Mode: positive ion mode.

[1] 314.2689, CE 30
strong (>30%): 62.0601 [C2H8NO+] 296.2582 [C18H34NO2+ (H2O lost)] 142.8487 76.9954 138.8632 141.8856 209.1895 [C14H25O+]
Call: The ion is C18H36NO3+. Eluted at 135 s.
Ranked candidates for C18H35NO3 [M+H]+: Prosopinine, CCC(=O)CCCCCCCCCC1CCC(O)C(CO)N1 5% | N-(2-hydroxyethyl)-2-oxohexadecanamide, CCCCCCCCCCCCCCC(=O)C(=O)NCCO 5% | other 90%

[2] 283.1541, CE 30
strong (>30%): 109.1009 [C8H13+] 123.0800 [C8H11O+] 104.9920 95.0849 [C7H11+] 137.1322 [C10H17+] 135.1168 [C10H15+] 123.1164 [C9H15+] 260.1062 169.0870 165.1645 [C12H21+]
Call: The ion is C15H23O5+. Eluted at 137 s.

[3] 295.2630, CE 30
strong (>30%): 123.1167 [C9H15+] 109.1013 [C8H13+] 127.1119 [C8H15O+] 123.0808 [C8H11O+]
medium (5-30%): 137.1330 [C10H17+] 161.1329 [C12H17+] 191.1783 [C14H23+] 237.1070
Call: The ion is C19H35O2+. Eluted at 138 s.

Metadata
Instrument: Thermo Orbitrap ID-X Tribrid
Study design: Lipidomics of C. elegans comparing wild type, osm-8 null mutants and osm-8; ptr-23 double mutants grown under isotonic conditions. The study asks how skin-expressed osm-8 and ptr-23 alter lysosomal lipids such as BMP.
Method: positive mode lipidomics, C18
Run type: pooled QC
Sample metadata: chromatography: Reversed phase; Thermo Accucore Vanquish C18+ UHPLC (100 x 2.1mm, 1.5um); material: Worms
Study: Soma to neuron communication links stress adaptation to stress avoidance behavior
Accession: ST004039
